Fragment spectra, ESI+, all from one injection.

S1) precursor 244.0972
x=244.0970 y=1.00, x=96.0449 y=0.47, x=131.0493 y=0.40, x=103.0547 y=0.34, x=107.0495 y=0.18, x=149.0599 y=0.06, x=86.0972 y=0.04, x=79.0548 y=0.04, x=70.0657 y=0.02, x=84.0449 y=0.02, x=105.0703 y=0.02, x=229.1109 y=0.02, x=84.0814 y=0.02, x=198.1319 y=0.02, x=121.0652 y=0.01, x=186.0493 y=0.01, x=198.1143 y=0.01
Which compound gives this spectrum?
Assigned ions: 149.0599 C9H9O2+, 131.0493 C9H7O+, 107.0495 C7H7O+, 103.0547 C8H7+, 96.0449 C5H6NO+, 79.0548 C6H7+. The ion is C14H14NO3+. Class: Phenylpropanoic acids. Confidence 0.94. tR 2.1 min.
Candidates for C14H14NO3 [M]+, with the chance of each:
  2-(3-hydroxypyridin-1-ium-1-yl)-3-phenylpropanoate, O=C(O)C(Cc1ccccc1)[n+]1cccc(O)c1, p=0.30
  something else, p=0.70

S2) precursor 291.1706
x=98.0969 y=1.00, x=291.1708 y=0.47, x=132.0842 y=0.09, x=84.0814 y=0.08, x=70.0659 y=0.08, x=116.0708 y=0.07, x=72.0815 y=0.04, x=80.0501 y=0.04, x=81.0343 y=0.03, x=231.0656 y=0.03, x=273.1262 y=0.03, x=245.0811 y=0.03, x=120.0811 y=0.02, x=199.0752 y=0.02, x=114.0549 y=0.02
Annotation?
Assigned ions: 116.0708 C5H10NO2+, 98.0969 C6H12N+, 84.0814 C5H10N+, 70.0659 C4H8N+. C16H23N2O3+; most likely C16H22N2O3 as [M+H]+. No structure assigned. Confidence 0.92. tR 2.1 min.
Candidates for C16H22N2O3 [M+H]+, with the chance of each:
  CN1CCCCC1C(=O)NC(Cc1ccccc1)C(=O)O, p=0.05
  2-(azepane-2-carbonylamino)-3-phenylpropanoic acid, O=C(O)C(Cc1ccccc1)NC(=O)C1CCCCCN1, p=0.05
  something else, p=0.90

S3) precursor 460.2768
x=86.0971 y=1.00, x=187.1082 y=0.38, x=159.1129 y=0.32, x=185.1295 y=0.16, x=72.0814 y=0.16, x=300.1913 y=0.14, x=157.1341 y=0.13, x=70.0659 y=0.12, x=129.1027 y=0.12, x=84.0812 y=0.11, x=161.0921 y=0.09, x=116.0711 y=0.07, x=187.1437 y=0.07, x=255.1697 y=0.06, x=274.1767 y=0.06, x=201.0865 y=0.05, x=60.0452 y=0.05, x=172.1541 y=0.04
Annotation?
Fragment formulas: 187.1082 C8H15N2O3+, 86.0971 C5H12N+. C20H38N5O7+; most likely C20H37N5O7 as [M+H]+. No structure assigned. Class: Carboxylic acids and derivatives. Confidence 0.95. tR 2.1 min.
Candidates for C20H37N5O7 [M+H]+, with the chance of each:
  CCC(C)C(NC(=O)C(NC(=O)C(N)CO)C(C)C)C(=O)NC(C)C(=O)NC(C)C(=O)O (in silico), p=0.11
  something else, p=0.89

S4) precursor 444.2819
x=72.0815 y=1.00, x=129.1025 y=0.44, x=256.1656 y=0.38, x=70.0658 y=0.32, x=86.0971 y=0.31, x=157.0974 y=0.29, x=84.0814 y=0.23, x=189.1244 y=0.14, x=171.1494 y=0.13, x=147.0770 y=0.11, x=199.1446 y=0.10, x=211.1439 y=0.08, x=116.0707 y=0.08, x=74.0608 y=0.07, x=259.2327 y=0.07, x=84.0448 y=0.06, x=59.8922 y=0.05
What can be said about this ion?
Fragments: 129.1025 C6H13N2O+, 72.0815 C4H10N+. C20H38N5O6+; most likely C20H37N5O6 as [M+H]+. No structure assigned. Class: Carboxylic acids and derivatives. Confidence 0.96. tR 2.1 min.
Candidates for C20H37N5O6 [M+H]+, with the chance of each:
  CC(NC(=O)C(NC(=O)C(NC(=O)C(NC(=O)CN)C(C)C)C(C)C)C(C)C)C(=O)O (in silico), p=0.12
  CC(NC(=O)C(NC(=O)C(NC(=O)CN)C(C)C)C(C)C)C(=O)NC(C(=O)O)C(C)C (in silico), p=0.03
  something else, p=0.85

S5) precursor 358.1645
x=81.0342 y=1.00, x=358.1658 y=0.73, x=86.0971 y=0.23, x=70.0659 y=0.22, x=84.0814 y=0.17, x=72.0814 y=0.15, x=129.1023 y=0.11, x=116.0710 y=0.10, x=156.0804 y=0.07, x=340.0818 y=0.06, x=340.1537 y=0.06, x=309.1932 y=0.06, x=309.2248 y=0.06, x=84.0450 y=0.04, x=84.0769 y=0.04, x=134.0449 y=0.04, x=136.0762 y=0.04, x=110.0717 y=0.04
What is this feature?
Precursor ion composition C20H24NO5+; no structure assigned. tR 2.1 min.

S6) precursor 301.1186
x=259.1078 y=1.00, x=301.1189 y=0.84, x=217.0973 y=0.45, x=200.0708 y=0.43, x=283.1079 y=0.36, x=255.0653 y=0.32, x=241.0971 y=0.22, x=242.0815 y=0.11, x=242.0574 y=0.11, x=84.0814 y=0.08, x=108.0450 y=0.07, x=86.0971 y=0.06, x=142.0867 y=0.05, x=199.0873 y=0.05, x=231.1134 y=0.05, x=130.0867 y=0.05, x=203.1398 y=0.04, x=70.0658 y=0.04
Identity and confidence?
Fragments: 259.1078 C14H15N2O3+, 217.0973 C12H13N2O2+. The ion is C16H17N2O4+. Class: Benzene and substituted derivatives. Confidence 1.00. tR 2.1 min.

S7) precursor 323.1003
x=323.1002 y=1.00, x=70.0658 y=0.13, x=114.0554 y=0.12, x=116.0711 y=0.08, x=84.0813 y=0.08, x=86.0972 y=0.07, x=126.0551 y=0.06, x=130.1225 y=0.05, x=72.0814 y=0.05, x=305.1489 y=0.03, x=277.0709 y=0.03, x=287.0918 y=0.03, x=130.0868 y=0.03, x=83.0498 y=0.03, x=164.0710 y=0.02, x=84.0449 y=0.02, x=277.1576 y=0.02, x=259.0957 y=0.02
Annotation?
C16H16N2NaO4+; most likely C16H16N2O4 as [M+Na]+. No structure assigned. Class: Benzene and substituted derivatives. Another ion of the same compound would help confirm this. Confidence 0.91. tR 2.1 min.

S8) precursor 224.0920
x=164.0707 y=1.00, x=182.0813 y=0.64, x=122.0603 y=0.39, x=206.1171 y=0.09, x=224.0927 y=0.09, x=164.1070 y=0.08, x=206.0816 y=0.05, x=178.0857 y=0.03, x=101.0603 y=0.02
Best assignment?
C11H14NO4+; most likely C11H13NO4 as [M+H]+. No structure assigned. Class: Phenylpropanoic acids. Confidence 0.98. tR 2.2 min.
Candidates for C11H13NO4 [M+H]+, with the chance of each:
  3-(3-acetamido-4-hydroxyphenyl)propanoic acid, CC(=O)Nc1cc(CCC(=O)O)ccc1O, p=0.26
  something else, p=0.74

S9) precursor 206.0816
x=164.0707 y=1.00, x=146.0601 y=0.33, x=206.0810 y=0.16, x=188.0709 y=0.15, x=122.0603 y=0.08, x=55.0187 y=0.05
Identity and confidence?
Assigned ions: 164.0707 C9H10NO2+, 146.0601 C9H8NO+. The ion is C11H12NO3+. Confidence 0.99. tR 2.2 min.

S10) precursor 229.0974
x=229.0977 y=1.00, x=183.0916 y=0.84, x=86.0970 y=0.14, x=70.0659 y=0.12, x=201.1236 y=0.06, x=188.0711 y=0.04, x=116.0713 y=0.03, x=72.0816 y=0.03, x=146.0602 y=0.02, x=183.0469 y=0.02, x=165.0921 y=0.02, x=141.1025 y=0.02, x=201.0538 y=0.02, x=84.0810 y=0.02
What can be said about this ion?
Fragments: 188.0711 C11H10NO2+, 183.0916 C12H11N2+, 70.0659 C4H8N+. Best ion formula, uncertain: C13H13N2O2+. Confidence 0.76. tR 2.2 min.
Candidates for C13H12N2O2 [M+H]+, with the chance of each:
  CC1=NC(C(=O)O)Cc2c1[nH]c1ccccc21, p=0.32
  something else, p=0.68

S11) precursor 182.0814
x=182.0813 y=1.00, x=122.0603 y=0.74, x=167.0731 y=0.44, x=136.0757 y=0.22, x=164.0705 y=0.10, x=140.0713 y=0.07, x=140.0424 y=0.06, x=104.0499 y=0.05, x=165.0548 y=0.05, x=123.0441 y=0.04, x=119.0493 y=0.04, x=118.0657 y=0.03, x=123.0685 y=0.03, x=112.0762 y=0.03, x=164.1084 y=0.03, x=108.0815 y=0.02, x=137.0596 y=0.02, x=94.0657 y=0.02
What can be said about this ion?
The ion is C9H12NO3+. Possibly formed in the source. Confidence 0.99. tR 2.2 min.

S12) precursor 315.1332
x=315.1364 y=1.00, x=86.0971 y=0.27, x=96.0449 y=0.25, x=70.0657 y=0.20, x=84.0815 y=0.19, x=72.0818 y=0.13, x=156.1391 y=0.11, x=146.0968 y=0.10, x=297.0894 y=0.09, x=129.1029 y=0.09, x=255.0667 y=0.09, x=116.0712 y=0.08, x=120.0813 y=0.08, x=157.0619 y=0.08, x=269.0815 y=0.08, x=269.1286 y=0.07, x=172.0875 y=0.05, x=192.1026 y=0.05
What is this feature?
Peaks explained: 96.0449 C5H6NO+, 86.0971 C5H12N+, 84.0815 C5H10N+, 70.0657 C4H8N+. The ion is C17H19N2O4+. Confidence 0.97. tR 2.2 min.
Candidates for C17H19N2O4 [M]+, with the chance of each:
  CC(C(=O)NC(Cc1ccccc1)C(=O)O)[n+]1cccc(O)c1 (in silico), p=0.20
  something else, p=0.80

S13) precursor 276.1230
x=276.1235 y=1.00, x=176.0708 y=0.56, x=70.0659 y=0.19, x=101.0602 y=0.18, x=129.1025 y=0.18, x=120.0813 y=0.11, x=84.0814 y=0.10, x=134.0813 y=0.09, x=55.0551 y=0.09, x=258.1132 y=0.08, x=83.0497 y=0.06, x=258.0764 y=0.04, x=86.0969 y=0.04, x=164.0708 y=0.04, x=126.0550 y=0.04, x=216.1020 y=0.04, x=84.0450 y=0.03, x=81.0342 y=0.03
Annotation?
Main product ions: 176.0708 C10H10NO2+, 70.0659 C4H8N+. Best ion formula, uncertain: C15H18NO4+. Confidence 0.70. tR 2.2 min.

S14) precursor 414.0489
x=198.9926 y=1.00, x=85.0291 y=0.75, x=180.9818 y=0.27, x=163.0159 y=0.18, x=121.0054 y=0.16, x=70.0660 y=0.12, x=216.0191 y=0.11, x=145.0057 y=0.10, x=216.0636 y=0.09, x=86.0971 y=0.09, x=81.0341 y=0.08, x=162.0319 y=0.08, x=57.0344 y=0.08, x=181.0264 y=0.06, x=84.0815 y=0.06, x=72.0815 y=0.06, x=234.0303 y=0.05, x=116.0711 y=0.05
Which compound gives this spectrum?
Fragments: 198.9926 C6H9Cl2O3+, 180.9818 C6H7Cl2O2+, 163.0159 C6H8ClO3+, 85.0291 C4H5O2+. The ion is C12H23Cl3NO8+. Confidence 1.00. tR 2.2 min.

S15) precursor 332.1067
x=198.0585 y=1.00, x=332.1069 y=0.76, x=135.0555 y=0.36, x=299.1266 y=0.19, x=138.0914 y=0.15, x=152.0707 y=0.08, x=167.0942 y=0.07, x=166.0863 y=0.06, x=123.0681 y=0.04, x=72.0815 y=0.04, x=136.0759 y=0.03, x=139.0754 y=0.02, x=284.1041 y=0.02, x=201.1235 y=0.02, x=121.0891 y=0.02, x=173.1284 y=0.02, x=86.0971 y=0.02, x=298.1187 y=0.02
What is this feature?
Fragment formulas: 198.0585 C9H12NO2S+, 152.0707 C8H10NO2+, 138.0914 C8H12NO+, 135.0555 C7H7N2O+. C16H18N3O3S+; most likely C16H17N3O3S as [M+H]+. No structure assigned. Confidence 0.98. tR 2.2 min.
Candidates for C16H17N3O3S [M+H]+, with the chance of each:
  COc1c(CO)cnc(CSc2nc3ccc(O)cc3[nH]2)c1C (in silico), p=0.15
  COc1c(C)cnc(CSc2nc3ccc(O)cc3[nH]2)c1OC, p=0.08
  something else, p=0.77

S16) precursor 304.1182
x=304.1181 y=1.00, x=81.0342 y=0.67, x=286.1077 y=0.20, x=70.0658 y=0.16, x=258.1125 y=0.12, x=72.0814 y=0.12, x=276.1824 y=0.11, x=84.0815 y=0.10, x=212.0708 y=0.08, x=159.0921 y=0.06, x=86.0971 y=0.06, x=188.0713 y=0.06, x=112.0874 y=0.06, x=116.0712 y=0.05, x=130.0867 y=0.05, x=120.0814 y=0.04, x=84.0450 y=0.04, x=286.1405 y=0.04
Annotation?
C16H18NO5+; most likely C16H17NO5 as [M+H]+. No structure assigned. Confidence 0.82. tR 2.3 min.

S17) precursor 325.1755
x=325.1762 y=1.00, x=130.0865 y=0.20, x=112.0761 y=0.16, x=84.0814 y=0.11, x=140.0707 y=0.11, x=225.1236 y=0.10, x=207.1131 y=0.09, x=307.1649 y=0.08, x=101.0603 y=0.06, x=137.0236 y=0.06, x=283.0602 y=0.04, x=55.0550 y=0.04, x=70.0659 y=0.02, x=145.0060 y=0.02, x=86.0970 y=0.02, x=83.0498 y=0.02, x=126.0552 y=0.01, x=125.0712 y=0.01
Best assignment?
Fragment formulas: 130.0865 C6H12NO2+, 112.0761 C6H10NO+. The ion is C16H25N2O5+. Confidence 0.93. tR 2.3 min.

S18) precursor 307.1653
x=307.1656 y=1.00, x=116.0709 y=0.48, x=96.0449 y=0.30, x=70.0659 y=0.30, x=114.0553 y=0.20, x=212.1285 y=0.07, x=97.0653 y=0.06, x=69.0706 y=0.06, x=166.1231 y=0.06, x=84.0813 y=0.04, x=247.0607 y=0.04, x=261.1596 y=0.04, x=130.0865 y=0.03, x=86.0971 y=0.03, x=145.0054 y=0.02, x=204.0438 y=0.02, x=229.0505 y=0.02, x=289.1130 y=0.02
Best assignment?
Fragments: 116.0709 C5H10NO2+, 114.0553 C5H8NO2+, 96.0449 C5H6NO+, 70.0659 C4H8N+. The ion is C16H23N2O4+. Class: Carboxylic acids and derivatives. Confidence 0.94. tR 2.3 min.

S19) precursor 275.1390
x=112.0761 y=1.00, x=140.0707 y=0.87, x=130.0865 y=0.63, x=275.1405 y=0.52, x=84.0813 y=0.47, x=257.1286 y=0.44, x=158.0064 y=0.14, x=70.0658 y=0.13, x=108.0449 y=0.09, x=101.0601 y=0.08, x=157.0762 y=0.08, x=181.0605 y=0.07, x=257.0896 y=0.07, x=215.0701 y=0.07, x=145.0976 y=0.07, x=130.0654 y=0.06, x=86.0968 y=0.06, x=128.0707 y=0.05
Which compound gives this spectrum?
Fragments: 140.0707 C7H10NO2+, 130.0865 C6H12NO2+, 112.0761 C6H10NO+. The ion is C15H19N2O3+. Confidence 0.98. tR 2.3 min.

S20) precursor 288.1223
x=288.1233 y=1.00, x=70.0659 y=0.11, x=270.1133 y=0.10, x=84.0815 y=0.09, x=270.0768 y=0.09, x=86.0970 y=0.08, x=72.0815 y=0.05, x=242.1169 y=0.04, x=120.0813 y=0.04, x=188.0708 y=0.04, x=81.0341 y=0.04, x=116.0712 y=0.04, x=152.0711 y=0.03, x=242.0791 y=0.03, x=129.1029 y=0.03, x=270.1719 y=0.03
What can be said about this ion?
Fragments: 270.1133 C16H16NO3+, 70.0659 C4H8N+. Best ion formula, uncertain: C16H18NO4+. Confidence 0.70. tR 2.3 min.

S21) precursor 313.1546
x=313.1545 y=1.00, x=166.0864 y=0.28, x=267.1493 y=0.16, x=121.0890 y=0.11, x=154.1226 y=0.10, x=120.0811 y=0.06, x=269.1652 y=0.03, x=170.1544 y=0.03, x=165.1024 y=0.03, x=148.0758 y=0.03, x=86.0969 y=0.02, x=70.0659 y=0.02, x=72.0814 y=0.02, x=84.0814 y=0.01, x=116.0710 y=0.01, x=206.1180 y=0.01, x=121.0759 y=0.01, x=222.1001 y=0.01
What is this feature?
Assigned ions: 267.1493 C17H19N2O+, 166.0864 C9H12NO2+, 154.1226 C9H16NO+, 120.0811 C8H10N+. C18H21N2O3+; most likely C18H20N2O3 as [M+H]+. No structure assigned. Class: Carboxylic acids and derivatives. Confidence 0.96. tR 2.3 min.
Candidates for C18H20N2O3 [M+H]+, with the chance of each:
  Phe-Phe, NC(Cc1ccccc1)C(=O)NC(Cc1ccccc1)C(=O)O, p=0.19
  something else, p=0.81

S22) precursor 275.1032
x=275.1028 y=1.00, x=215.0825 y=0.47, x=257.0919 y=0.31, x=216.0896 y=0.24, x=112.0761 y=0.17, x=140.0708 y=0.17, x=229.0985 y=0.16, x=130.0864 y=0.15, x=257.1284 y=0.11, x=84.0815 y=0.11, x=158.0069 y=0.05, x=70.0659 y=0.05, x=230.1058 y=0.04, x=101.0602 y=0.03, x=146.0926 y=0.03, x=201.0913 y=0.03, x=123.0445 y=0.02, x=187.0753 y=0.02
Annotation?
Peaks explained: 257.0919 C14H13N2O3+, 215.0825 C12H11N2O2+, 112.0761 C6H10NO+. C14H15N2O4+; most likely C14H14N2O4 as [M+H]+. No structure assigned. Confidence 0.86. tR 2.4 min.

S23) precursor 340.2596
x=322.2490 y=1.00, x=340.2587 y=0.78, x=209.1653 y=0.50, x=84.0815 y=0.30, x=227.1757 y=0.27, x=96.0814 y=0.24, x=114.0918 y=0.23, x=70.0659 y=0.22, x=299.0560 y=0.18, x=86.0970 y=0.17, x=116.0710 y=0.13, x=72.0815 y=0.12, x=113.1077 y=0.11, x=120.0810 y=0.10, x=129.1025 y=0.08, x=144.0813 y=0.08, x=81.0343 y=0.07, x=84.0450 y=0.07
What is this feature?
Fragments: 322.2490 C18H32N3O2+, 209.1653 C12H21N2O+, 84.0815 C5H10N+. Best ion formula, uncertain: C18H34N3O3+. Confidence 0.54. tR 2.4 min.

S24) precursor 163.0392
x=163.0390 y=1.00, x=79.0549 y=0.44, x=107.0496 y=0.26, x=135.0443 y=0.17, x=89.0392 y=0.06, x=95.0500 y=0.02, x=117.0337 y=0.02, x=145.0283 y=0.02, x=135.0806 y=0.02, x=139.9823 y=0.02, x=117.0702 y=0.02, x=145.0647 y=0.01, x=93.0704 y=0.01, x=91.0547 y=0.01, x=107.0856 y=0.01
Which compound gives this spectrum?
Main product ions: 107.0496 C7H7O+, 79.0549 C6H7+. The ion is C9H7O3+. Confidence 1.00. tR 2.4 min.

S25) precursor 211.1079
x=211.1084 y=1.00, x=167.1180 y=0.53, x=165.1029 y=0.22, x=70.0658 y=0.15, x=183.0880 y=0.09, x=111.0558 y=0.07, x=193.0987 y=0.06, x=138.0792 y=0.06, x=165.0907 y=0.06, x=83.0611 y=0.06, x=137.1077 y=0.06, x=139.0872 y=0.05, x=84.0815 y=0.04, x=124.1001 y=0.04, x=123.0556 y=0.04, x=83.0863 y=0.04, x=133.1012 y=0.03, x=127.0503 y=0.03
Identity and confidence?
Peaks explained: 167.1180 C9H15N2O+, 165.1029 C9H13N2O+, 70.0658 C4H8N+. The ion is C10H15N2O3+. Confidence 0.96. tR 2.5 min.

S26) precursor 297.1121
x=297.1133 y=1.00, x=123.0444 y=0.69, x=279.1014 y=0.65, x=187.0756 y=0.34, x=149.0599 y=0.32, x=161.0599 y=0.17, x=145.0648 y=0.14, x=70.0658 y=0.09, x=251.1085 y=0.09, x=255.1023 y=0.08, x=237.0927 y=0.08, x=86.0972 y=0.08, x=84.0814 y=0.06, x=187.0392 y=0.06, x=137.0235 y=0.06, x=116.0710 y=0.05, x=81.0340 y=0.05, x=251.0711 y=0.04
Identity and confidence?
Fragments: 279.1014 C18H15O3+, 187.0756 C12H11O2+, 123.0444 C7H7O2+. Level 4: C18H17O4+. tR 2.5 min.

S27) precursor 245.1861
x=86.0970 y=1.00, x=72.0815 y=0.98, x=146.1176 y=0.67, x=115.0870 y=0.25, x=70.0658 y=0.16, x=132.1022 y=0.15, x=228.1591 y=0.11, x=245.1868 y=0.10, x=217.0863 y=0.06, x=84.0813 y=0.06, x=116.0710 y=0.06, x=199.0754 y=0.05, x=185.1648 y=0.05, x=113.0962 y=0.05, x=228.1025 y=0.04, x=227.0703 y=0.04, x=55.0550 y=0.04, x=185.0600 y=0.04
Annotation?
Peaks explained: 146.1176 C7H16NO2+, 115.0870 C5H11N2O+, 86.0970 C5H12N+, 72.0815 C4H10N+. C12H25N2O3+; most likely C12H24N2O3 as [M+H]+. No structure assigned. Class: Carboxylic acids and derivatives. Confidence 0.97. tR 2.5 min.

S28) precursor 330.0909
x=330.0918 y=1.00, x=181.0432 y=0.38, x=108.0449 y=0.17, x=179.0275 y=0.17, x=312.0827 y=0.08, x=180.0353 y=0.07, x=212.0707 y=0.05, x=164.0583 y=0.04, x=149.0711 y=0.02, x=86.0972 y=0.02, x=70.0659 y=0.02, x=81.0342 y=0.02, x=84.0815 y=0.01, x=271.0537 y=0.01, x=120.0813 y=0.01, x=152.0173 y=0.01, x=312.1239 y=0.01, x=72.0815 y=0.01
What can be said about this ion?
Main product ions: 212.0707 C13H10NO2+, 181.0432 C8H9N2OS+, 179.0275 C8H7N2OS+, 108.0449 C6H6NO+. C16H16N3O3S+; most likely C16H15N3O3S as [M+H]+. No structure assigned. Confidence 0.87. tR 2.5 min.

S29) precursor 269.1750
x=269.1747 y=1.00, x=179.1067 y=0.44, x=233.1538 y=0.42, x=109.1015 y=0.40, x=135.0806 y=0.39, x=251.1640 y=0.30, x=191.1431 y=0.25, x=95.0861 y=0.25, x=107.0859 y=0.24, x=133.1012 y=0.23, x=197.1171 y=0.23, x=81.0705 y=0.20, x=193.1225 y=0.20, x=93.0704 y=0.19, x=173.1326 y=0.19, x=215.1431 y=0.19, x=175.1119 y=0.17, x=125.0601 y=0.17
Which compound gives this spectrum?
Fragment formulas: 233.1538 C15H21O2+, 179.1067 C11H15O2+, 109.1015 C8H13+. C15H25O4+; most likely C15H24O4 as [M+H]+. No structure assigned. Confidence 0.88. tR 2.6 min.
Candidates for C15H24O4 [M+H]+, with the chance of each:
  Deoxydihydro-artemisinin, CC1CCC2C(C)C(O)OC3OC4(C)CCC1C32O4, p=0.10
  CC1CCC2C(C)COC3OC4(C)CCC1C32OO4, p=0.03
  something else, p=0.87

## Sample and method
Organism: Homo sapiens
Instrument: Q Exactive
Extract: methanol-water (1:1)
Material: feces
Method: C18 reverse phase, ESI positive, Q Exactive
Treatment: anti-inflammatory diet
Clinical group: rheumatoid arthritis
Time: visit T1
Project: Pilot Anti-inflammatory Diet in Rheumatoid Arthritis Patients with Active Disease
